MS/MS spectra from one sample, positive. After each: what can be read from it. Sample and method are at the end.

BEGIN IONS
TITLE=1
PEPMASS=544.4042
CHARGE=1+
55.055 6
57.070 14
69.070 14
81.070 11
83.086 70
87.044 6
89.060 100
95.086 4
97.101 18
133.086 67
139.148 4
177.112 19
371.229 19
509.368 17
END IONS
Ion C26H58NO10+, likely [M+NH4]+ of C26H54O10; structure open. Estimated probability 0.99. Retention time: 4.3 min.
Annotated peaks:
55.055 C4H7+
57.070 C4H9+
69.070 C5H9+
81.070 C6H9+
83.086 C6H11+
87.044 C4H7O2+
89.060 C4H9O2+
97.101 C7H13+
133.086 C6H13O3+
139.148 C10H19+
177.112 C8H17O4+
509.368 C26H53O9+ (loss of H2O + NH3)
Structure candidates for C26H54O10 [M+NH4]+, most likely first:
CCCCCCCCC(O)COCCOCCOCCOCCOCCOCCOCCOCCO: 34%
OCCCCCCCCCCOCCOCCOCCOCCOCCOCCOCCOCCO (in silico): 5%
other: 61%

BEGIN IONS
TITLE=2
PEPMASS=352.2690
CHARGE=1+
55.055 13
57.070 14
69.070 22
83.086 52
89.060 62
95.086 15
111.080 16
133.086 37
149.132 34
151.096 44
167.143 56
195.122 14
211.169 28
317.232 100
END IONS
Ion C17H38NO6+, likely [M+NH4]+ of C17H34O6; structure open. Class: Fatty Acyls. Estimated probability 0.97. Retention time: 4.4 min.
Annotated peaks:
55.055 C4H7+
57.070 C4H9+
69.070 C5H9+
83.086 C6H11+
89.060 C4H9O2+
95.086 C7H11+
111.080 C7H11O+
133.086 C6H13O3+
149.132 C11H17+
151.096 C6H15O4+
167.143 C11H19O+ (loss of C6H19NO5)
195.122 C8H19O5+ (loss of C9H19NO)
317.232 C17H33O5+ (loss of H2O + NH3)
Structure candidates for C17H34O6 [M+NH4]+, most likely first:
O=C(CCCCCCCCCCO)OCCOCCOCCO (in silico): 12%
other: 88%

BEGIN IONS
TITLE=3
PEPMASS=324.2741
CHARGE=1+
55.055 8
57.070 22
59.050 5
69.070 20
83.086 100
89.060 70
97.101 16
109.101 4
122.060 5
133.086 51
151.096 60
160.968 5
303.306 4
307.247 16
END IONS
Ion C16H38NO5+, likely [M+NH4]+ of C16H34O5; structure open. Estimated probability 0.98. Retention time: 4.2 min.
Annotated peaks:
55.055 C4H7+
57.070 C4H9+
59.050 C3H7O+
69.070 C5H9+
83.086 C6H11+
89.060 C4H9O2+
97.101 C7H13+
109.101 C8H13+
133.086 C6H13O3+ (loss of C10H25NO2)
151.096 C6H15O4+ (loss of C10H23NO)
307.247 C16H35O5+ (loss of NH3)
Structure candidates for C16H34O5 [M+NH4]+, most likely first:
10-[2-[2-(2-hydroxyethoxy)ethoxy]ethoxy]decan-1-ol, OCCCCCCCCCCOCCOCCOCCO (in silico): 15%
1-[2-[2-(2-hydroxyethoxy)ethoxy]ethoxy]decan-2-ol, CCCCCCCCC(O)COCCOCCOCCO: 5%
other: 80%

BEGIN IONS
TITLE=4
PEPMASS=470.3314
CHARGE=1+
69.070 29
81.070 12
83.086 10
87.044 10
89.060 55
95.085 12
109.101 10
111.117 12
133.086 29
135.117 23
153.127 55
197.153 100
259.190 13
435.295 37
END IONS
Ion C22H48NO9+, likely [M+NH4]+ of C22H44O9; structure open. Estimated probability 0.98. Retention time: 4.3 min.
Annotated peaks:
69.070 C5H9+
81.070 C6H9+
83.086 C6H11+
87.044 C4H7O2+
89.060 C4H9O2+
95.085 C7H11+
109.101 C8H13+
111.117 C8H15+
133.086 C6H13O3+
135.117 C10H15+
153.127 C10H17O+
197.153 C12H21O2+
435.295 C22H43O8+ (loss of H2O + NH3)
Structure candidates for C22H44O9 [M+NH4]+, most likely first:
O=C(CCCCCCCCCO)OCCOCCOCCOCCOCCOCCO (in silico): 12%
other: 88%

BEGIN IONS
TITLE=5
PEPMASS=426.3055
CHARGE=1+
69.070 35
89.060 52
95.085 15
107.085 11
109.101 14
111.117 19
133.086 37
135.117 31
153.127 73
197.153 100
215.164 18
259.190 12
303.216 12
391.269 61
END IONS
Ion C20H44NO8+, likely [M+NH4]+ of C20H40O8; structure open. Estimated probability 0.97. Retention time: 4.2 min.
Annotated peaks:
69.070 C5H9+
89.060 C4H9O2+
95.085 C7H11+
107.085 C8H11+
109.101 C8H13+
111.117 C8H15+
133.086 C6H13O3+
135.117 C10H15+
153.127 C10H17O+
197.153 C12H21O2+
215.164 C12H23O3+
391.269 C20H39O7+ (loss of H2O + NH3)
Structure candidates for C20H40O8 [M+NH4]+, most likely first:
O=C(CCCCCCCCCO)OCCOCCOCCOCCOCCO (in silico): 11%
other: 89%

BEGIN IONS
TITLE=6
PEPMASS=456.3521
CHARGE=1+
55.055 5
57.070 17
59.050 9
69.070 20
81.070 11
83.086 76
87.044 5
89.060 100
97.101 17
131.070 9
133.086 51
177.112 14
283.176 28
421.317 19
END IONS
Ion C22H50NO8+, likely [M+NH4]+ of C22H46O8; structure open. Estimated probability 1.00. Retention time: 4.2 min.
Annotated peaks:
55.055 C4H7+
57.070 C4H9+
59.050 C3H7O+
69.070 C5H9+
81.070 C6H9+
83.086 C6H11+
87.044 C4H7O2+
89.060 C4H9O2+
97.101 C7H13+
131.070 C6H11O3+
133.086 C6H13O3+
177.112 C8H17O4+
283.176 C12H27O7+ (loss of C10H23NO)
421.317 C22H45O7+ (loss of H2O + NH3)
Structure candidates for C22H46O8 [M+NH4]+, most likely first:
CCCCCCCCC(O)COCCOCCOCCOCCOCCOCCO: 30%
other: 70%

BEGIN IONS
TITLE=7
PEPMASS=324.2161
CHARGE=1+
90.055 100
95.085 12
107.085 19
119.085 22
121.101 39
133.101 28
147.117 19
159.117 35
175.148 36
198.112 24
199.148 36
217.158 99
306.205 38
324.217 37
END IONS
Ion formula C18H30NO4+; adduct and structure open. Estimated probability 0.98. Retention time: 4.5 min.
Annotated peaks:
90.055 C3H8NO2+
95.085 C7H11+
107.085 C8H11+
119.085 C9H11+
121.101 C9H13+
133.101 C10H13+ (loss of C8H17NO4)
147.117 C11H15+ (loss of C7H15NO4)
159.117 C12H15+ (loss of C6H15NO4)
175.148 C13H19+ (loss of C5H11NO4)
198.112 C10H16NO3+ (loss of C8H14O)
199.148 C15H19+ (loss of C3H11NO4)
217.158 C15H21O+ (loss of C3H9NO3)
306.205 C18H28NO3+ (loss of H2O)
324.217 precursor

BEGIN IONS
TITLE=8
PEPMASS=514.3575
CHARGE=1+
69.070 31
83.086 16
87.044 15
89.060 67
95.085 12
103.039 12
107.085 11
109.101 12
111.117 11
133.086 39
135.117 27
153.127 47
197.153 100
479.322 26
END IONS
Ion C24H52NO10+, likely [M+NH4]+ of C24H48O10; structure open. Estimated probability 0.97. Retention time: 4.3 min.
Annotated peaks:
69.070 C5H9+
83.086 C6H11+
87.044 C4H7O2+
89.060 C4H9O2+
95.085 C7H11+
103.039 C4H7O3+
107.085 C8H11+
109.101 C8H13+
111.117 C8H15+
133.086 C6H13O3+
135.117 C10H15+
153.127 C10H17O+
197.153 C12H21O2+
479.322 C24H47O9+ (loss of H2O + NH3)
Structure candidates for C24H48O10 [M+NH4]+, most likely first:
O=C(CCCCCCCCCO)OCCOCCOCCOCCOCCOCCOCCO (in silico): 12%
other: 88%

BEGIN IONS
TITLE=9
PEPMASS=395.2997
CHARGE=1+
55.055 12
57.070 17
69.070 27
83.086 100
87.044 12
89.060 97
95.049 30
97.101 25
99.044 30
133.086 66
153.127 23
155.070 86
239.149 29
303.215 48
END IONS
Ion C20H43O7+, likely [M+H]+ of C20H42O7; structure open. Class: Organooxygen compounds. Estimated probability 0.97. Retention time: 4.3 min.
Annotated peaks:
55.055 C4H7+
57.070 C4H9+
69.070 C5H9+
83.086 C6H11+
87.044 C4H7O2+
89.060 C4H9O2+
95.049 C6H7O+
97.101 C7H13+
99.044 C5H7O2+
133.086 C6H13O3+
153.127 C10H17O+
155.070 C8H11O3+
239.149 C10H23O6+ (loss of C10H20O)
Structure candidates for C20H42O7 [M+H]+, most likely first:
OCCCCCCCCCCOCCOCCOCCOCCOCCO (in silico): 16%
CCCCCCCCC(O)COCCOCCOCCOCCOCCO: 4%
other: 80%

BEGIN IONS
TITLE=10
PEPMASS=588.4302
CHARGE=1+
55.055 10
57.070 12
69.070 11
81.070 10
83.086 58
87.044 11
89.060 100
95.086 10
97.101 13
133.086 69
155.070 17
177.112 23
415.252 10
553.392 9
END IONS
Ion C28H62NO11+, likely [M+NH4]+ of C28H58O11; structure open. Estimated probability 0.93. Retention time: 4.5 min.
Annotated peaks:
55.055 C4H7+
57.070 C4H9+
69.070 C5H9+
81.070 C6H9+
83.086 C6H11+
87.044 C4H7O2+
89.060 C4H9O2+
95.086 C7H11+
97.101 C7H13+
133.086 C6H13O3+
155.070 C8H11O3+
177.112 C8H17O4+
553.392 C28H57O10+ (loss of H2O + NH3)
Structure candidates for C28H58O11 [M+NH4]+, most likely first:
CCCCCCCCC(O)COCCOCCOCCOCCOCCOCCOCCOCCOCCO: 25%
OCCCCCCCCCCOCCOCCOCCOCCOCCOCCOCCOCCOCCO (in silico): 9%
other: 66%

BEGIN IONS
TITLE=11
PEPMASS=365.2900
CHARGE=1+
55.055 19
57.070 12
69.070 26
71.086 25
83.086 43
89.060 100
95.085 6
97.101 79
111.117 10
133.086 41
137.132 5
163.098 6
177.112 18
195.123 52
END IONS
Ion C19H41O6+, likely [M+H]+ of C19H40O6; structure open. Estimated probability 1.00. Retention time: 4.6 min.
Annotated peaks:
55.055 C4H7+
57.070 C4H9+
69.070 C5H9+
71.086 C5H11+
83.086 C6H11+
89.060 C4H9O2+
95.085 C7H11+
97.101 C7H13+
111.117 C8H15+
133.086 C6H13O3+
137.132 C10H17+
177.112 C8H17O4+ (loss of C11H24O2)
195.123 C8H19O5+ (loss of C11H22O)
Structure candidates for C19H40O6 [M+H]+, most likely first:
CCCCCCCCCC(O)COCCOCCOCCOCCO: 16%
OCCCCCCCCCCCOCCOCCOCCOCCO (in silico): 4%
other: 80%

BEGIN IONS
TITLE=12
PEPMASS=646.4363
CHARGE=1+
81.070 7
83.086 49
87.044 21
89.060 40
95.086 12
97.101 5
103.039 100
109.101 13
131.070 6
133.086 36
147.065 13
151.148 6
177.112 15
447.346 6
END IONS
Ion C30H64NO13+, likely [M+NH4]+ of C30H60O13; structure open. Class: Carboxylic acids and derivatives. Estimated probability 0.94. Retention time: 4.5 min.
Annotated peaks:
81.070 C6H9+
83.086 C6H11+
87.044 C4H7O2+
89.060 C4H9O2+
95.086 C7H11+
97.101 C7H13+
103.039 C4H7O3+
109.101 C8H13+
131.070 C6H11O3+
133.086 C6H13O3+
147.065 C6H11O4+
151.148 C11H19+
177.112 C8H17O4+
Structure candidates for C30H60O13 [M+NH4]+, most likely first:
CCCCCCCCOCCOCCOCCOCCOCCOCCOCCOCCOCCOCCOCC(=O)O: 23%
CCCCOCCOCCOCCOCCOCCOCCOCCOCCOCCOCCOCC(=O)OC(C)(C)C: 22%
other: 55%

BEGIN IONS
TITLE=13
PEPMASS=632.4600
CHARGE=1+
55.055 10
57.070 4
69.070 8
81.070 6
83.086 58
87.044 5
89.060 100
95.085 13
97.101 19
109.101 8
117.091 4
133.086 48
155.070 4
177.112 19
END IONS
Ion C30H66NO12+, likely [M+NH4]+ of C30H62O12; structure open. Estimated probability 0.91. Retention time: 4.5 min.
Annotated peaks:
55.055 C4H7+
57.070 C4H9+
69.070 C5H9+
81.070 C6H9+
83.086 C6H11+
87.044 C4H7O2+
89.060 C4H9O2+
95.085 C7H11+
97.101 C7H13+
109.101 C8H13+
117.091 C6H13O2+
133.086 C6H13O3+
177.112 C8H17O4+
Structure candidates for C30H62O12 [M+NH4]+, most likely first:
OCCCCCCCCCCOCCOCCOCCOCCOCCOCCOCCOCCOCCOCCO (in silico): 9%
CCCCCCCCC(O)COCCOCCOCCOCCOCCOCCOCCOCCOCCOCCO (in silico): 5%
other: 86%

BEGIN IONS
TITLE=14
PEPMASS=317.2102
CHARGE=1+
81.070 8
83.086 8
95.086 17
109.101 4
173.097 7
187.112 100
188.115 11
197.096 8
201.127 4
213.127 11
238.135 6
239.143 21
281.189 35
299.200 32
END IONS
Ion formula C20H29O3+; adduct and structure open. Estimated probability 1.00. Retention time: 4.5 min.
Annotated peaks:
81.070 C6H9+
83.086 C6H11+
95.086 C7H11+
173.097 C12H13O+ (loss of C8H16O2)
187.112 C13H15O+ (loss of C7H14O2)
201.127 C14H17O+ (loss of C6H12O2)
213.127 C15H17O+ (loss of C5H12O2)
239.143 C17H19O+ (loss of C3H10O2)
281.189 C20H25O+ (loss of 2 H2O)
299.200 C20H27O2+ (loss of H2O)

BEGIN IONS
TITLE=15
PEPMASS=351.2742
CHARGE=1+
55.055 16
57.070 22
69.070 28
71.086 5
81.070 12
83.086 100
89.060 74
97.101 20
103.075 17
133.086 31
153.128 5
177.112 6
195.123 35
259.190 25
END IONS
Ion C18H39O6+, likely [M+H]+ of C18H38O6; structure open. Class: Organooxygen compounds. Estimated probability 0.98. Retention time: 4.2 min.
Annotated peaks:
55.055 C4H7+
57.070 C4H9+
69.070 C5H9+
71.086 C5H11+
81.070 C6H9+
83.086 C6H11+
89.060 C4H9O2+
97.101 C7H13+
103.075 C5H11O2+
133.086 C6H13O3+
153.128 C10H17O+ (loss of C8H22O5)
177.112 C8H17O4+ (loss of C10H22O2)
195.123 C8H19O5+ (loss of C10H20O)
Structure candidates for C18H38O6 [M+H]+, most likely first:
OCCCCCCCCCCOCCOCCOCCOCCO (in silico): 16%
1-[2-[2-[2-(2-hydroxyethoxy)ethoxy]ethoxy]ethoxy]decan-2-ol, CCCCCCCCC(O)COCCOCCOCCOCCO: 3%
other: 81%

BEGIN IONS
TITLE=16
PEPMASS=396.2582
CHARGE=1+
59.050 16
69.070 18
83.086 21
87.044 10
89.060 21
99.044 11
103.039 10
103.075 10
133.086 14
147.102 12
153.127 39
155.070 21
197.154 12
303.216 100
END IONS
Ion C18H38NO8+, likely [M+NH4]+ of C18H34O8; structure open. Class: Carboxylic acids and derivatives. Estimated probability 0.96. Retention time: 4.2 min.
Annotated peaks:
59.050 C3H7O+
69.070 C5H9+
83.086 C6H11+
87.044 C4H7O2+
89.060 C4H9O2+
99.044 C5H7O2+
103.039 C4H7O3+
103.075 C5H11O2+
133.086 C6H13O3+
147.102 C7H15O3+
153.127 C10H17O+
155.070 C8H11O3+
197.154 C12H21O2+ (loss of C6H17NO6)
303.216 C16H31O5+ (loss of C2H7NO3)

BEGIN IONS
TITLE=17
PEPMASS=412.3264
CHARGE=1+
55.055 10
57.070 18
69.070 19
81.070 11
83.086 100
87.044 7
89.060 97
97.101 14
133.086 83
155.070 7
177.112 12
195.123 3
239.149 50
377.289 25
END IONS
Ion C20H46NO7+, likely [M+NH4]+ of C20H42O7; structure open. Class: Organooxygen compounds. Estimated probability 0.99. Retention time: 4.2 min.
Annotated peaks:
55.055 C4H7+
57.070 C4H9+
69.070 C5H9+
81.070 C6H9+
83.086 C6H11+
87.044 C4H7O2+
89.060 C4H9O2+
97.101 C7H13+
133.086 C6H13O3+
155.070 C8H11O3+
177.112 C8H17O4+
239.149 C10H23O6+ (loss of C10H23NO)
377.289 C20H41O6+ (loss of H2O + NH3)
Structure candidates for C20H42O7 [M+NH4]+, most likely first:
OCCCCCCCCCCOCCOCCOCCOCCOCCO (in silico): 9%
CCCCCCCCC(O)COCCOCCOCCOCCOCCO: 7%
other: 84%

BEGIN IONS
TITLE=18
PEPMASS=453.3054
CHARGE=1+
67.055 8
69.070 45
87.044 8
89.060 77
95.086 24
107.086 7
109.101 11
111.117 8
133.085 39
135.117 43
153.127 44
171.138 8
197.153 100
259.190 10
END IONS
Ion C22H45O9+, likely [M+H]+ of C22H44O9; structure open. Class: Fatty Acyls. Estimated probability 0.96. Retention time: 4.3 min.
Annotated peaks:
67.055 C5H7+
69.070 C5H9+
87.044 C4H7O2+
89.060 C4H9O2+
95.086 C7H11+
107.086 C8H11+
109.101 C8H13+
111.117 C8H15+
133.085 C6H13O3+
135.117 C10H15+
153.127 C10H17O+
171.138 C10H19O2+
197.153 C12H21O2+
259.190 C14H27O4+ (loss of C8H18O5)

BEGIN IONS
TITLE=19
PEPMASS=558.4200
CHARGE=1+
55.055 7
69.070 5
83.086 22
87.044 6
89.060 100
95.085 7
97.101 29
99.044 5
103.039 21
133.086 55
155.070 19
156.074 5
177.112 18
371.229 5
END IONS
Ion C27H60NO10+, likely [M+NH4]+ of C27H56O10; structure open. Estimated probability 0.92. Retention time: 4.8 min.
Annotated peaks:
55.055 C4H7+
69.070 C5H9+
83.086 C6H11+
87.044 C4H7O2+
89.060 C4H9O2+
95.085 C7H11+
97.101 C7H13+
99.044 C5H7O2+
103.039 C4H7O3+
133.086 C6H13O3+
155.070 C8H11O3+
177.112 C8H17O4+
Structure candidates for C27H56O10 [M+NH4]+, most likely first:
OCCCCCCCCCCCOCCOCCOCCOCCOCCOCCOCCOCCO (in silico): 9%
CCCCCCCCCC(O)COCCOCCOCCOCCOCCOCCOCCOCCO: 6%
other: 85%

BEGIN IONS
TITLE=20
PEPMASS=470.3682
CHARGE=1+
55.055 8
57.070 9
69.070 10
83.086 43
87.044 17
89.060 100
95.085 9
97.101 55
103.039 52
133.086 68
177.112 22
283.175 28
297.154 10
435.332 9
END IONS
Ion C23H52NO8+, likely [M+NH4]+ of C23H48O8; structure open. Estimated probability 0.96. Retention time: 4.6 min.
Annotated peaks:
55.055 C4H7+
57.070 C4H9+
69.070 C5H9+
83.086 C6H11+
87.044 C4H7O2+
89.060 C4H9O2+
95.085 C7H11+
97.101 C7H13+
103.039 C4H7O3+
133.086 C6H13O3+
177.112 C8H17O4+
283.175 C12H27O7+ (loss of C11H25NO)
435.332 C23H47O7+ (loss of H2O + NH3)
Structure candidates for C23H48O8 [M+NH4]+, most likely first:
CCCCCCCCCC(O)COCCOCCOCCOCCOCCOCCO: 26%
OCCCCCCCCCCCOCCOCCOCCOCCOCCOCCO (in silico): 9%
other: 65%

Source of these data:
Sample origin: Homo sapiens
Acquired on: Q Exactive
Preparation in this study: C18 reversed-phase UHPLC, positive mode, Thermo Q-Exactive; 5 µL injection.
Time: 12:00
Method: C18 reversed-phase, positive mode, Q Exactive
Title: SEED - - part 1 Jan 2018
